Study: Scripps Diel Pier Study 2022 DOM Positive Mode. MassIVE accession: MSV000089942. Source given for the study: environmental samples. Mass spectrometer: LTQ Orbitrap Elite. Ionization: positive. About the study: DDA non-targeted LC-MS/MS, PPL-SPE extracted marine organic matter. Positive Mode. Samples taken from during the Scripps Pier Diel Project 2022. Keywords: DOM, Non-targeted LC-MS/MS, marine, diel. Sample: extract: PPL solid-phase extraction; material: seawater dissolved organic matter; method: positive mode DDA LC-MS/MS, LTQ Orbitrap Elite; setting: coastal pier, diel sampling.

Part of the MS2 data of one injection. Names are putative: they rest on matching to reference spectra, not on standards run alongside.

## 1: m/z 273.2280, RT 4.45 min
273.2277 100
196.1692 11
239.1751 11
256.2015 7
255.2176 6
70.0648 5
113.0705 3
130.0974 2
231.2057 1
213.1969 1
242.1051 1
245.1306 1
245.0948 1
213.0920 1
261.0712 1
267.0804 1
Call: Ion formula C13H29N4O2+; adduct and structure open.
Ranked candidates for C13H28N4O2 [M+H]+: CCCCCCCNC(CCCNC(=N)N)C(=O)O, p=33%; CCCCCC(C)NC(CCCNC(=N)N)C(=O)O, p=11%; none of these, p=56%

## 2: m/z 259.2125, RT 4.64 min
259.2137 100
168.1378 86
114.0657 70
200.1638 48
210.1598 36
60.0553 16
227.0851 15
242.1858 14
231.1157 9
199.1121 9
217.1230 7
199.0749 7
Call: Peaks explained: 242.1858 C12H24N3O2+, 210.1598 C11H20N3O+, 200.1638 C11H22NO2+, 168.1378 C10H18NO+, 114.0657 C4H8N3O+. Ion C12H27N4O2+, likely [M+H]+ of C12H26N4O2; structure open.

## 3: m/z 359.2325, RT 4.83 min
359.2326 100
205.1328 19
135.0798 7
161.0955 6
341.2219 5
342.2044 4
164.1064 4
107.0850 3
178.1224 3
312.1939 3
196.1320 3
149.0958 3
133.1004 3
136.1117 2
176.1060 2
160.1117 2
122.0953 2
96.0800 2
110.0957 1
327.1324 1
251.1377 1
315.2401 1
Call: Ion formula C21H31N2O3+; adduct and structure open.

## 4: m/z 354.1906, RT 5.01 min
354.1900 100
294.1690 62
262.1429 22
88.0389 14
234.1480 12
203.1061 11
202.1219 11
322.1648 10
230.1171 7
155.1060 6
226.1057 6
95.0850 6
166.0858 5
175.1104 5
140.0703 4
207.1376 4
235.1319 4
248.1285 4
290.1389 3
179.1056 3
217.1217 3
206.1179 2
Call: Fragments: 294.1690 C16H24NO4+, 262.1429 C15H20NO3+, 88.0389 C3H6NO2+. Ion C18H28NO6+, likely [M+H]+ of C18H27NO6; structure open.
Ranked candidates for C18H27NO6 [M+H]+: COC(=O)CC1C(C(C)=CC=CC(C)C(=O)OC)CNC1C(=O)OC (in silico), p=14%; none of these, p=86%

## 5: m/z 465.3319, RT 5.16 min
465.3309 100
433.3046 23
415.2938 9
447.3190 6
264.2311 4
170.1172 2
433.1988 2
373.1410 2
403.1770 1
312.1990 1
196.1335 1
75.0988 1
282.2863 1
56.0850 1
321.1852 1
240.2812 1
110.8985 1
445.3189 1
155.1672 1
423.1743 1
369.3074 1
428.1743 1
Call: Assigned ions: 433.3046 C25H41N2O4+, 415.2938 C25H39N2O3+. Ion formula C26H45N2O5+; adduct and structure open.

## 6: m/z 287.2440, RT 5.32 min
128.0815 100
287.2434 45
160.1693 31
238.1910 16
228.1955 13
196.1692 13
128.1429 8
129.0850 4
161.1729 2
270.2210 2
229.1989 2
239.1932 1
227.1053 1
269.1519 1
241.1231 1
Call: Fragments: 160.1693 C9H22NO+, 128.0815 C5H10N3O+. Ion C14H31N4O2+, likely [M+H]+ of C14H30N4O2; structure open.

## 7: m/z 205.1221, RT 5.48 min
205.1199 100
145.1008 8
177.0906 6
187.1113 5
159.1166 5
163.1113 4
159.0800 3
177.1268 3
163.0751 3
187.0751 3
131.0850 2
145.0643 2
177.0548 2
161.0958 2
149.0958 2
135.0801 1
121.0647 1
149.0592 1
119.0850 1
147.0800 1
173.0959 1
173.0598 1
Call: Fragment formulas: 177.0906 C11H13O2+, 145.1008 C11H13+. Ion formula C13H17O2+; adduct and structure open.

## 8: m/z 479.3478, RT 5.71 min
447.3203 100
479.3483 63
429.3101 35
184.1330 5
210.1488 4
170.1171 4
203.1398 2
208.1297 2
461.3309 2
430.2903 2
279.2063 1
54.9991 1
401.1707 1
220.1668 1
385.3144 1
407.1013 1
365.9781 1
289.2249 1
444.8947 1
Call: Peaks explained: 447.3203 C26H43N2O4+, 429.3101 C26H41N2O3+, 210.1488 C12H20NO2+, 184.1330 C10H18NO2+, 170.1171 C9H16NO2+. Ion C27H47N2O5+, likely [M+H]+ of C27H46N2O5; structure open.

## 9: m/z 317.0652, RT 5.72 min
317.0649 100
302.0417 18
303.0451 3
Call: Ion formula C16H13O7+; adduct and structure open.

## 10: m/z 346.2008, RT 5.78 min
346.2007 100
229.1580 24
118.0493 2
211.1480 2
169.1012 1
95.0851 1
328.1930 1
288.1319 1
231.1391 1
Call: Fragment formulas: 229.1580 C16H21O+, 211.1480 C16H19+, 118.0493 C4H8NO3+. Ion formula C20H28NO4+; adduct and structure open.

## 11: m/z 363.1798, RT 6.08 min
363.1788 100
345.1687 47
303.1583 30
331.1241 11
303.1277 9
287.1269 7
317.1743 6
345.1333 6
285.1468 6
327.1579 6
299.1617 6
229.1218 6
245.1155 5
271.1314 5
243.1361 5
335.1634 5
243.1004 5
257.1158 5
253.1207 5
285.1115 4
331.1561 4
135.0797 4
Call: Peaks explained: 345.1687 C20H25O5+, 327.1579 C20H23O4+, 303.1583 C18H23O4+, 287.1269 C17H19O4+, 285.1468 C18H21O3+, 229.1218 C15H17O2+. Ion C20H27O6+, likely [M+H]+ of C20H26O6; structure open.

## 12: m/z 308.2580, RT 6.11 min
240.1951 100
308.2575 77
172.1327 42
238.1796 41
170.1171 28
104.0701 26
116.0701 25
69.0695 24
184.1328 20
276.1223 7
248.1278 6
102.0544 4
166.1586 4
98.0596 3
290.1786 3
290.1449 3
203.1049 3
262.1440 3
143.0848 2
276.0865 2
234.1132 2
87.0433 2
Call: Peaks explained: 240.1951 C14H26NO2+, 172.1327 C9H18NO2+. Ion formula C19H34NO2+; adduct and structure open.

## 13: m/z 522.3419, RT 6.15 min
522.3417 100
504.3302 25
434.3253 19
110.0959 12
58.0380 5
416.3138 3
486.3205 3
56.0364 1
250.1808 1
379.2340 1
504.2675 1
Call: Peaks explained: 504.3302 C29H46NO6+, 434.3253 C26H44NO4+, 416.3138 C26H42NO3+, 110.0959 C7H12N+. Ion formula probably C29H48NO7+.

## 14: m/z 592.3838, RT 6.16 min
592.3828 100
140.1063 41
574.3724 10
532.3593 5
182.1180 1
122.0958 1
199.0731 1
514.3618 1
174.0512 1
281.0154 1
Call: Assigned ions: 574.3724 C33H52NO7+, 532.3593 C31H50NO6+, 140.1063 C8H14NO+. Ion formula C33H54NO8+; adduct and structure open.

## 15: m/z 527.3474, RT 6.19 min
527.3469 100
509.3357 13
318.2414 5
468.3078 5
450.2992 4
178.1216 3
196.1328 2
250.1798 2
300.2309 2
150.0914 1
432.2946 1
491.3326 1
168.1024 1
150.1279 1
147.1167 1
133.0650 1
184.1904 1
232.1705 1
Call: Ion formula C31H47N2O5+; adduct and structure open.

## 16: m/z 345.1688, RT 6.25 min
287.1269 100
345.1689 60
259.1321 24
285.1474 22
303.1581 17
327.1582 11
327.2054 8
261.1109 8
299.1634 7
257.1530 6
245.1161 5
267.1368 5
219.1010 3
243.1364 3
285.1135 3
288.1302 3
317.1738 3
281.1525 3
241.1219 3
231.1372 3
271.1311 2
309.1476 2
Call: Ion formula C20H25O5+; adduct and structure open.

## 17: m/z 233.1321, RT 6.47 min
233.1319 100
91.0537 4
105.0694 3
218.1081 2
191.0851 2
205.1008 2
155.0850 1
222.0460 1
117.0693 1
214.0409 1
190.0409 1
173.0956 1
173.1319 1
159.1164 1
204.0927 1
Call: Fragment formulas: 105.0694 C8H9+, 91.0537 C7H7+. Ion formula C18H17+; adduct and structure open.

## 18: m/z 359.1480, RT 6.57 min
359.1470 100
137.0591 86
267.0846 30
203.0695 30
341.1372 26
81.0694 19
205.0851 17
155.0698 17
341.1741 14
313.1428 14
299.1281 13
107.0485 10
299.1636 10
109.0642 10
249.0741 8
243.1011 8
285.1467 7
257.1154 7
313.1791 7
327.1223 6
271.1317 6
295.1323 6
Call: Fragment formulas: 341.1372 C20H21O5+, 267.0846 C13H15O6+, 205.0851 C12H13O3+, 203.0695 C12H11O3+, 137.0591 C8H9O2+, 81.0694 C6H9+. Ion formula C20H23O6+; adduct and structure open.

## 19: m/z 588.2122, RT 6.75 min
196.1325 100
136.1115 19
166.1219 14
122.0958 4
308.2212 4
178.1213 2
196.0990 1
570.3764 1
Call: Formula only (level 4): ion C22H38NO17+; adduct uncertain.

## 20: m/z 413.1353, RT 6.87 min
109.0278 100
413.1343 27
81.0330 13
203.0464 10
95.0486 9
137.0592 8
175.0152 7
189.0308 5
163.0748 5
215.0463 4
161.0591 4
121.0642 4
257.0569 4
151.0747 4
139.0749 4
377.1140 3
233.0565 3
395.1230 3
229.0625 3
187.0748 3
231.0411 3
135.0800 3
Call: Formula C19H25O8P ([M+H]+), rings plus double bonds: 8. No structure assigned.

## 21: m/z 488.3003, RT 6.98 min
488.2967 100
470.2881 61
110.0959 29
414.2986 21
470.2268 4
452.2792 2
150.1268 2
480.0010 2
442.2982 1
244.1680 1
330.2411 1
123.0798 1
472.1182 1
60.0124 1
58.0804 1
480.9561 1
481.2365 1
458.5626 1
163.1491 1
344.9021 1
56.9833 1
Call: Assigned ions: 470.2881 C28H40NO5+, 110.0959 C7H12N+. Ion formula C28H42NO6+; adduct and structure open.

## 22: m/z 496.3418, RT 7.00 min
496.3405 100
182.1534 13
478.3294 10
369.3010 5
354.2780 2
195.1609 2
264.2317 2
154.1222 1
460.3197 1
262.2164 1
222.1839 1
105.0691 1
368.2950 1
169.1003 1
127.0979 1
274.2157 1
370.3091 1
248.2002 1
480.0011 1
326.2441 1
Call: Main product ions: 478.3294 C31H44NO3+, 354.2780 C24H36NO+, 264.2317 C17H30NO+, 182.1534 C11H20NO+. Ion formula C31H46NO4+; adduct and structure open.

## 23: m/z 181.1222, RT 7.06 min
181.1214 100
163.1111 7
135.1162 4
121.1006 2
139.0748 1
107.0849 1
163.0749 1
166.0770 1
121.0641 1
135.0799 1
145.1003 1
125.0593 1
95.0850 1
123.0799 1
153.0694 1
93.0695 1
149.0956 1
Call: [M+H]+ of C11H16O2. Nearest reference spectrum Dihydroactinidiolide, C12(C)CCCC(C)(C)C1=CC(=O)O2; the fit is partial, so an isomer is as likely.

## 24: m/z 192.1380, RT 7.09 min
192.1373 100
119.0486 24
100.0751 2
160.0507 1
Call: Fragments: 119.0486 C8H7O+, 100.0751 C5H10NO+. Ion formula C12H18NO+; adduct and structure open.

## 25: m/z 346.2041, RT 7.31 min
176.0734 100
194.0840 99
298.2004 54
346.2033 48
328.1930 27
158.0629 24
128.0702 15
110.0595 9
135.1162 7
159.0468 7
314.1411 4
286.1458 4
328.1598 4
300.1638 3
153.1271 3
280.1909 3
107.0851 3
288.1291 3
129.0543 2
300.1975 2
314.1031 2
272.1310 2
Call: Ion formula probably C17H32NO4S+.
